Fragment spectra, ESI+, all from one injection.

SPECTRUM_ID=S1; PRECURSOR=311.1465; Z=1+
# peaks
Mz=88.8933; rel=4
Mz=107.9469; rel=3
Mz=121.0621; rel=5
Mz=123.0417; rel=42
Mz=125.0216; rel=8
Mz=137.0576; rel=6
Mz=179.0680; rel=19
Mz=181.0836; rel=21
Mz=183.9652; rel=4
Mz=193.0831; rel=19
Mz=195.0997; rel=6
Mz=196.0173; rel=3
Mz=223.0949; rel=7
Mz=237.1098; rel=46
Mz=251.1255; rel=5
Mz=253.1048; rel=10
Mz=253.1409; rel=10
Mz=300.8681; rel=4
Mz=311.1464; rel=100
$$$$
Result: Likely formula C14H24O6 ([M+Na]+, ion C14H24NaO6+). (p = 0.95). tR 298 s.
Peak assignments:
  311.1464 C14H24NaO6+ precursor
  253.1409 C12H22NaO4+ loss of C2H2O2
  253.1048 C11H18NaO5+ loss of C3H6O
  251.1255 C12H20NaO4+ loss of C2H4O2
  237.1098 C11H18NaO4+ loss of C3H6O2
  223.0949 C10H16NaO4+ loss of C4H8O2
  195.0997 C9H16NaO3+
  193.0831 C9H14NaO3+
  181.0836 C8H14NaO3+
  179.0680 C8H12NaO3+
  137.0576 C6H10NaO2+
  125.0216 C4H6NaO3+
  123.0417 C5H8NaO2+
  121.0621 C6H10NaO+

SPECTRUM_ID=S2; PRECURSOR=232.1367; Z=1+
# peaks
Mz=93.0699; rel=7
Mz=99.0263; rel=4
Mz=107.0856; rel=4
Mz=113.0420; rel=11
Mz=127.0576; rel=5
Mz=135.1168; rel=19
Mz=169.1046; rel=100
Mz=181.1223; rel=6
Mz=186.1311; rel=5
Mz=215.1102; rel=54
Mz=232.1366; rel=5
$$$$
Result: Composition C11H22NO2S+; not identified further. Class: Carboxylic acids and derivatives. (p = 0.99). tR 303 s.
Peak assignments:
  232.1366 C11H22NO2S+ precursor
  215.1102 C11H19O2S+ loss of NH3
  186.1311 C10H20NS+ loss of CH2O2
  181.1223 C11H17O2+ loss of H5NS
  169.1046 C10H17S+ loss of CH5NO2
  135.1168 C10H15+ loss of CH7NO2S
  127.0576 C7H11S+
  113.0420 C6H9S+
  107.0856 C8H11+
  99.0263 C5H7S+
  93.0699 C7H9+

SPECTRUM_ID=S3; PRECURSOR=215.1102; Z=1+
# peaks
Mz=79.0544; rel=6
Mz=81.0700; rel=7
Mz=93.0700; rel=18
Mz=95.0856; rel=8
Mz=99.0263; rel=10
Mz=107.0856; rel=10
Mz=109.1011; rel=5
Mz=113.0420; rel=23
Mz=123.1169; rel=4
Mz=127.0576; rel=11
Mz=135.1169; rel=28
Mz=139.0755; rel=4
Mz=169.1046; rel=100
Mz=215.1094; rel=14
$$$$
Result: Composition C11H19O2S+; not identified further. (p = 0.99). tR 303 s.
Peak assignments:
  215.1094 C11H19O2S+ precursor
  169.1046 C10H17S+ loss of CH2O2
  139.0755 C8H11O2+ loss of C3H8S
  135.1169 C10H15+ loss of CH4O2S
  127.0576 C7H11S+ loss of C4H8O2
  123.1169 C9H15+ loss of C2H4O2S
  113.0420 C6H9S+
  109.1011 C8H13+
  107.0856 C8H11+
  99.0263 C5H7S+
  95.0856 C7H11+
  93.0700 C7H9+
  81.0700 C6H9+
  79.0544 C6H7+

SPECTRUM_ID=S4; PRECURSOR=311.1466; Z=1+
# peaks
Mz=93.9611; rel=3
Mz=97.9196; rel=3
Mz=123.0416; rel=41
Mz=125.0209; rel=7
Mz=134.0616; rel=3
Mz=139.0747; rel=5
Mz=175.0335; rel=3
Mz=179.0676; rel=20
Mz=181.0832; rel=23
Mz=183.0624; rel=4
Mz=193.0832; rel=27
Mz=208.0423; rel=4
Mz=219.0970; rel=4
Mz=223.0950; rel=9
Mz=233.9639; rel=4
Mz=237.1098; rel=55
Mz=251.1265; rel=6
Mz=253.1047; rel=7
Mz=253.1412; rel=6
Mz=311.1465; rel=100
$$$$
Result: Likely formula C14H24O6 ([M+Na]+, ion C14H24NaO6+). (p = 0.95). tR 304 s.
Peak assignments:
  311.1465 C14H24NaO6+ precursor
  253.1412 C12H22NaO4+ loss of C2H2O2
  253.1047 C11H18NaO5+ loss of C3H6O
  251.1265 C12H20NaO4+ loss of C2H4O2
  237.1098 C11H18NaO4+ loss of C3H6O2
  223.0950 C10H16NaO4+ loss of C4H8O2
  193.0832 C9H14NaO3+
  183.0624 C7H12NaO4+
  181.0832 C8H14NaO3+
  179.0676 C8H12NaO3+
  139.0747 C8H11O2+
  125.0209 C4H6NaO3+
  123.0416 C5H8NaO2+

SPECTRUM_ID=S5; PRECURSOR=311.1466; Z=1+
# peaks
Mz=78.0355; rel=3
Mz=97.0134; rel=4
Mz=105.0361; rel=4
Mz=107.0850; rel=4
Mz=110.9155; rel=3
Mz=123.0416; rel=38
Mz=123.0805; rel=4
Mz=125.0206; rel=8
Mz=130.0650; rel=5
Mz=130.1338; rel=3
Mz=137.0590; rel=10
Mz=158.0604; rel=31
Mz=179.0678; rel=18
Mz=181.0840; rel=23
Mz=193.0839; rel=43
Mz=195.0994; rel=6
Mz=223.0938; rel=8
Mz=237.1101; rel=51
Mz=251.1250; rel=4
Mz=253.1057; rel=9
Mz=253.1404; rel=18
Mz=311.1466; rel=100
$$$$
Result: Likely formula C14H24O6 ([M+Na]+, ion C14H24NaO6+). (p = 0.93). tR 322 s.
Peak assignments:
  311.1466 C14H24NaO6+ precursor
  253.1404 C12H22NaO4+ loss of C2H2O2
  253.1057 C11H18NaO5+ loss of C3H6O
  251.1250 C12H20NaO4+ loss of C2H4O2
  237.1101 C11H18NaO4+ loss of C3H6O2
  223.0938 C10H16NaO4+ loss of C4H8O2
  195.0994 C9H16NaO3+
  193.0839 C9H14NaO3+
  181.0840 C8H14NaO3+
  179.0678 C8H12NaO3+
  137.0590 C8H9O2+
  125.0206 C4H6NaO3+
  123.0805 C8H11O+
  123.0416 C5H8NaO2+
  107.0850 C8H11+
  97.0134 CH5O5+

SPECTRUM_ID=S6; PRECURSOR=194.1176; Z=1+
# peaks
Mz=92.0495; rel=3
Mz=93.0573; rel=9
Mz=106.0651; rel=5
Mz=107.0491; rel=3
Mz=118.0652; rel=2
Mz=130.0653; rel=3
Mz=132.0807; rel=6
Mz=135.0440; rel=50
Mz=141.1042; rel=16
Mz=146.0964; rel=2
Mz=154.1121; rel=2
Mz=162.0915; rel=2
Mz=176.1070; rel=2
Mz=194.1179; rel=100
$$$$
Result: Composition C11H16NO2+; not identified further. (p = 0.99). tR 327 s.
Peak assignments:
  194.1179 C11H16NO2+ precursor
  176.1070 C11H14NO+ loss of H2O
  162.0915 C10H12NO+ loss of CH4O
  146.0964 C10H12N+ loss of CH4O2
  135.0440 C8H7O2+ loss of C3H9N
  132.0807 C9H10N+ loss of C2H6O2
  130.0653 C9H8N+ loss of C2H8O2
  118.0652 C8H8N+ loss of C3H8O2
  107.0491 C7H7O+ loss of C4H9NO
  106.0651 C7H8N+ loss of C4H8O2
  93.0573 C6H7N+•
  92.0495 C6H6N+

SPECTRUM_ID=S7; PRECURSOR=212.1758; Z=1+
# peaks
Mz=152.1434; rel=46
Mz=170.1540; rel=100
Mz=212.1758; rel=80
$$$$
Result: Composition C11H22N3O+; not identified further. (p = 0.98). tR 327 s.
Peak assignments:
  212.1758 C11H22N3O+ precursor
  170.1540 C10H20NO+ loss of CH2N2
  152.1434 C10H18N+ loss of CH4N2O

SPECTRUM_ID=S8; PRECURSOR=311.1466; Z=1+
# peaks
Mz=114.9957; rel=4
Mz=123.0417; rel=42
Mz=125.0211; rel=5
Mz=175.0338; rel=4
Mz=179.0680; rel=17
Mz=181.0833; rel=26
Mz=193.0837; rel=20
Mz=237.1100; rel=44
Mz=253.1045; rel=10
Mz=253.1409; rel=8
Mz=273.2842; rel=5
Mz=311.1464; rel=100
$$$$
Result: Likely formula C14H24O6 ([M+Na]+, ion C14H24NaO6+). (p = 0.96). tR 328 s.
Peak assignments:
  311.1464 C14H24NaO6+ precursor
  253.1409 C12H22NaO4+ loss of C2H2O2
  253.1045 C11H18NaO5+ loss of C3H6O
  237.1100 C11H18NaO4+ loss of C3H6O2
  193.0837 C9H14NaO3+
  181.0833 C8H14NaO3+
  179.0680 C8H12NaO3+
  125.0211 C4H6NaO3+
  123.0417 C5H8NaO2+

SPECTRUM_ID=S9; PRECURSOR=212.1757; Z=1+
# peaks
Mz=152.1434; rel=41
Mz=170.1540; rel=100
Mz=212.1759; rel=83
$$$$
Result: Composition C11H22N3O+; not identified further. (p = 0.98). tR 333 s.
Peak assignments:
  212.1759 C11H22N3O+ precursor
  170.1540 C10H20NO+ loss of CH2N2
  152.1434 C10H18N+ loss of CH4N2O

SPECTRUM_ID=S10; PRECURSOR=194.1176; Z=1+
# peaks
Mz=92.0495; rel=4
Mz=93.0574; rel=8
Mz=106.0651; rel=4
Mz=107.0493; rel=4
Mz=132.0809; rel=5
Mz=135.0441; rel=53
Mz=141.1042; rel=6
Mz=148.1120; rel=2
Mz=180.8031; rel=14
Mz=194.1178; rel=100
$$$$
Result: Likely formula C11H15NO2 ([M+H]+, ion C11H16NO2+). (p = 0.93). tR 333 s.
Peak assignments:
  194.1178 C11H16NO2+ precursor
  148.1120 C10H14N+ loss of CH2O2
  135.0441 C8H7O2+ loss of C3H9N
  132.0809 C9H10N+ loss of C2H6O2
  107.0493 C7H7O+ loss of C4H9NO
  106.0651 C7H8N+ loss of C4H8O2
  93.0574 C6H7N+•
  92.0495 C6H6N+

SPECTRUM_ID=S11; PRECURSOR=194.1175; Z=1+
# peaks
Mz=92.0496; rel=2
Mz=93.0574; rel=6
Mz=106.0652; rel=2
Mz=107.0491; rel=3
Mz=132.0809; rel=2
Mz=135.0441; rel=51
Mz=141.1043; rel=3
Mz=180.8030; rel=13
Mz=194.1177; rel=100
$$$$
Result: Likely formula C11H15NO2 ([M+H]+, ion C11H16NO2+). (p = 0.93). tR 344 s.
Peak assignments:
  194.1177 C11H16NO2+ precursor
  135.0441 C8H7O2+ loss of C3H9N
  132.0809 C9H10N+ loss of C2H6O2
  107.0491 C7H7O+ loss of C4H9NO
  106.0652 C7H8N+ loss of C4H8O2
  93.0574 C6H7N+•
  92.0496 C6H6N+
Candidates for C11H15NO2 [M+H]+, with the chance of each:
  2-phenyl-2-(propylamino)acetic acid, CCCNC(C(=O)O)c1ccccc1 16%
  none of these 84%

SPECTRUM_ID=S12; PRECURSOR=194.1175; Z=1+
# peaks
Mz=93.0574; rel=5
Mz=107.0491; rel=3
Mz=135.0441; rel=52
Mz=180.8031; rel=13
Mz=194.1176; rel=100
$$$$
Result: Composition C11H16NO2+; not identified further. (p = 0.99). tR 354 s.
Peak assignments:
  194.1176 C11H16NO2+ precursor
  135.0441 C8H7O2+ loss of C3H9N
  107.0491 C7H7O+ loss of C4H9NO

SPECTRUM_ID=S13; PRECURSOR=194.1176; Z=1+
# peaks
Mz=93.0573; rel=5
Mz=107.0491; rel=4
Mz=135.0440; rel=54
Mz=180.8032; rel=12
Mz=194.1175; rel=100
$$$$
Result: Composition C11H16NO2+; not identified further. (p = 1.00). tR 360 s.
Peak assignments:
  194.1175 C11H16NO2+ precursor
  135.0440 C8H7O2+ loss of C3H9N
  107.0491 C7H7O+ loss of C4H9NO
  93.0573 C6H7N+•
Candidates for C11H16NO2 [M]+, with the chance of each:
  (4-carboxyphenyl)methyl-trimethylazanium, C[N+](C)(C)Cc1ccc(C(=O)O)cc1 30%
  none of these 70%

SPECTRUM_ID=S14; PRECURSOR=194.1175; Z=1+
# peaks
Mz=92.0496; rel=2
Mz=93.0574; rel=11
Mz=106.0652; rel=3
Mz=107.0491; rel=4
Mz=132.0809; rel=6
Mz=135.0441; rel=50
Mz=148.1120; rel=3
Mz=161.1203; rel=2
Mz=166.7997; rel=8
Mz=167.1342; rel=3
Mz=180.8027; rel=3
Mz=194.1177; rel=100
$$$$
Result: Likely formula C11H15NO2 ([M+H]+, ion C11H16NO2+). (p = 0.90). tR 383 s.
Peak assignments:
  194.1177 C11H16NO2+ precursor
  148.1120 C10H14N+ loss of CH2O2
  135.0441 C8H7O2+ loss of C3H9N
  132.0809 C9H10N+ loss of C2H6O2
  107.0491 C7H7O+ loss of C4H9NO
  106.0652 C7H8N+ loss of C4H8O2
  93.0574 C6H7N+•
  92.0496 C6H6N+

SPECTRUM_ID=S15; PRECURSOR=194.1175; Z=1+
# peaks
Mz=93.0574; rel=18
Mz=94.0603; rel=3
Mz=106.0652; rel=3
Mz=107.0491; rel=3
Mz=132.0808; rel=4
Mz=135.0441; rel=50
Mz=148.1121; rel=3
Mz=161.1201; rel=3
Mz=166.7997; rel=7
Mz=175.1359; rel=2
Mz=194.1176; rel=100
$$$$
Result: Likely formula C11H15NO2 ([M+H]+, ion C11H16NO2+). (p = 0.90). tR 388 s.
Peak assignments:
  194.1176 C11H16NO2+ precursor
  148.1121 C10H14N+ loss of CH2O2
  135.0441 C8H7O2+ loss of C3H9N
  132.0808 C9H10N+ loss of C2H6O2
  107.0491 C7H7O+ loss of C4H9NO
  106.0652 C7H8N+ loss of C4H8O2
  93.0574 C6H7N+•

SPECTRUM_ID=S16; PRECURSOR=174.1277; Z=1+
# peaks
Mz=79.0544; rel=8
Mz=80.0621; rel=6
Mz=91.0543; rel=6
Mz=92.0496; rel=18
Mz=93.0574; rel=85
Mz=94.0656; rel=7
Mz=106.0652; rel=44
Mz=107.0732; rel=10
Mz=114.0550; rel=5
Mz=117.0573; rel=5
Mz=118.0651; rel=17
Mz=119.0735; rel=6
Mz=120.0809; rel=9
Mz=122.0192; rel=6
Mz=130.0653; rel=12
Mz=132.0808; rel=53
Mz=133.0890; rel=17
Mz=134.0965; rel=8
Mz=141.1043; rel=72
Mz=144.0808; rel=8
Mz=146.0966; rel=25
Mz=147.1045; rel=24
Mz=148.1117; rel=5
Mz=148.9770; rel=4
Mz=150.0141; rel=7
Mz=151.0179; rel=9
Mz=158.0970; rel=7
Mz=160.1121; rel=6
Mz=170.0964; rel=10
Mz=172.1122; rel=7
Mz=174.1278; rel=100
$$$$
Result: Composition C12H16N+; not identified further. (p = 0.99). tR 392 s.
Peak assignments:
  174.1278 C12H16N+ precursor
  160.1121 C11H14N+ loss of CH2
  158.0970 C11H12N+ loss of CH4
  148.1117 C10H14N+ loss of C2H2
  147.1045 C10H13N+•
  146.0966 C10H12N+ loss of C2H4
  144.0808 C10H10N+ loss of C2H6
  134.0965 C9H12N+ loss of C3H4
  133.0890 C9H11N+•
  132.0808 C9H10N+ loss of C3H6
  130.0653 C9H8N+ loss of C3H8
  120.0809 C8H10N+ loss of C4H6
  118.0651 C8H8N+ loss of C4H8
  107.0732 C7H9N+•
  106.0652 C7H8N+ loss of C5H8
  94.0656 C6H8N+ loss of C6H8
  93.0574 C6H7N+•
  92.0496 C6H6N+ loss of C6H10
  91.0543 C7H7+ loss of C5H9N
  79.0544 C6H7+ loss of C6H9N

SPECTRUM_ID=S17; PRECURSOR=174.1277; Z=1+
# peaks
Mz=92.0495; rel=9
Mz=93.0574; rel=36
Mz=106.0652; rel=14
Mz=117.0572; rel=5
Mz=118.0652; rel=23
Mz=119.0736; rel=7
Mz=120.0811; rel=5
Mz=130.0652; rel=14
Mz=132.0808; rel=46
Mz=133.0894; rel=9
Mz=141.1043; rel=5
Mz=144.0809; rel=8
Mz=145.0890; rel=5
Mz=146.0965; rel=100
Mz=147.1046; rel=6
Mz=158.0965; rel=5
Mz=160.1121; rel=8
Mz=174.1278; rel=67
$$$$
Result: Composition C12H16N+; not identified further. (p = 0.99). tR 404 s.
Peak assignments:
  174.1278 C12H16N+ precursor
  160.1121 C11H14N+ loss of CH2
  158.0965 C11H12N+ loss of CH4
  146.0965 C10H12N+ loss of C2H4
  144.0809 C10H10N+ loss of C2H6
  132.0808 C9H10N+ loss of C3H6
  130.0652 C9H8N+ loss of C3H8
  120.0811 C8H10N+ loss of C4H6
  118.0652 C8H8N+ loss of C4H8
  106.0652 C7H8N+ loss of C5H8
  93.0574 C6H7N+•
  92.0495 C6H6N+ loss of C6H10

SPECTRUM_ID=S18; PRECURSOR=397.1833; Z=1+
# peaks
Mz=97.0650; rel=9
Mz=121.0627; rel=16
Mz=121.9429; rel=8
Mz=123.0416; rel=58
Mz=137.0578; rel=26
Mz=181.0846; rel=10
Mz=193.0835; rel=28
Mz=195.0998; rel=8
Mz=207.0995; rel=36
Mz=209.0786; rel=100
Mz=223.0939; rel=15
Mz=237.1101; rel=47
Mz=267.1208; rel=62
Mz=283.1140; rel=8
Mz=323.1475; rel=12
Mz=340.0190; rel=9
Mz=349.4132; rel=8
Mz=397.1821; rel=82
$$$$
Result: Likely formula C18H30O8 ([M+Na]+, ion C18H30NaO8+). (p = 0.97). tR 408 s.
Peak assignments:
  397.1821 C18H30NaO8+ precursor
  323.1475 C15H24NaO6+ loss of C3H6O2
  267.1208 C12H20NaO5+
  237.1101 C11H18NaO4+
  223.0939 C10H16NaO4+
  209.0786 C9H14NaO4+
  207.0995 C10H16NaO3+
  195.0998 C9H16NaO3+
  193.0835 C9H14NaO3+
  181.0846 C8H14NaO3+
  137.0578 C6H10NaO2+
  123.0416 C5H8NaO2+
  121.0627 C6H10NaO+
  97.0650 C6H9O+

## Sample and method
Species named by the depositors: Coral
Acquired on: Q Exactive
Dataset: Coral Organelles
Tags: Coral, non-targted metabolomics
